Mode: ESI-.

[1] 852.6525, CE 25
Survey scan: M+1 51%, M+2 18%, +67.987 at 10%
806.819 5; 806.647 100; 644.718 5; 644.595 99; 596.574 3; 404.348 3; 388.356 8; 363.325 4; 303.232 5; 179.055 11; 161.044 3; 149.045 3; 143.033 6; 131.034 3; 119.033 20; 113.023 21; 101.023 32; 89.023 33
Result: Ion formula C49H90NO10-; adduct and structure open. Likely class: Sphingolipids. (p = 0.99). Elutes at 11.9 min.
Peaks:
m/z 113.023 C5H5O3-
m/z 119.033 C4H7O4-
m/z 143.033 C6H7O4-
m/z 179.055 C6H11O6-
m/z 388.356 C26H46NO-
m/z 644.595 C42H78NO3-
m/z 806.647 C48H88NO8- (CH2O2 lost)

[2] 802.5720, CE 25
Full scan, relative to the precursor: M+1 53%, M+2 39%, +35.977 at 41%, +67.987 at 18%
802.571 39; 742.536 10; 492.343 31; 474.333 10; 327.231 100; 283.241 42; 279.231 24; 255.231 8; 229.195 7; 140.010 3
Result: Ion formula C47H81NO7P-; adduct and structure open. Likely class: Glycerophospholipids. (p = 0.99). Elutes at 11.9 min.
Peaks:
m/z 229.195 C17H25-
m/z 255.231 C16H31O2-
m/z 279.231 C18H31O2-
m/z 283.241 C21H31-
m/z 327.231 C22H31O2-
m/z 474.333 C25H49NO5P-
m/z 492.343 C25H51NO6P-
m/z 802.571 C47H81NO7P- precursor

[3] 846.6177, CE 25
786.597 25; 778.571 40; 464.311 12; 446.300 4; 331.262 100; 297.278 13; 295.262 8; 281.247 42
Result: Ion C46H89NO10P-, likely [M+HCOO]- of C45H88NO8P; structure open. Likely class: Glycerophospholipids. (p = 0.97). Elutes at 11.9 min.
Peaks:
m/z 281.247 C18H33O2-
m/z 295.262 C19H35O2-
m/z 297.278 C19H37O2-
m/z 331.262 C22H35O2-
m/z 464.311 C23H47NO6P-
m/z 778.571 C45H81NO7P- (CH8O3 lost)
m/z 786.597 C44H85NO8P- (C2H4O2 lost)

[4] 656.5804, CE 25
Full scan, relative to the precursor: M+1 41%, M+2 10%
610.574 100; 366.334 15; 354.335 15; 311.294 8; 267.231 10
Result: Ion formula C39H78NO6-; adduct and structure open. Likely class: Sphingolipids. (p = 1.00). Elutes at 12.1 min.
Peaks:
m/z 267.231 C17H31O2-
m/z 311.294 C20H39O2-
m/z 354.335 C22H44NO2-
m/z 366.334 C23H44NO2-
m/z 610.574 C38H76NO4- (CH2O2 lost)

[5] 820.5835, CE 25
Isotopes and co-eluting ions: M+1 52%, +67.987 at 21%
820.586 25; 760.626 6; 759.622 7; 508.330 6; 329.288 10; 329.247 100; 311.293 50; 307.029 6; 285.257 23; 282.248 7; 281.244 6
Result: Ion C47H83NO8P-, likely [M-H]- of C47H84NO8P; structure open. (p = 0.96). Elutes at 12.1 min.
Peaks:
m/z 285.257 C21H33-
m/z 311.293 C20H39O2-
m/z 329.247 C22H33O2-
m/z 820.586 C47H83NO8P- precursor

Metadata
MS platform: Thermo Q Exactive Plus Orbitrap
Preparation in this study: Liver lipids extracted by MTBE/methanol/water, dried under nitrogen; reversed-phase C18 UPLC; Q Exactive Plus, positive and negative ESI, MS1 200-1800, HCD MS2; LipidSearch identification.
Run type: pooled QC
Method: negative mode, reversed phase C18
Run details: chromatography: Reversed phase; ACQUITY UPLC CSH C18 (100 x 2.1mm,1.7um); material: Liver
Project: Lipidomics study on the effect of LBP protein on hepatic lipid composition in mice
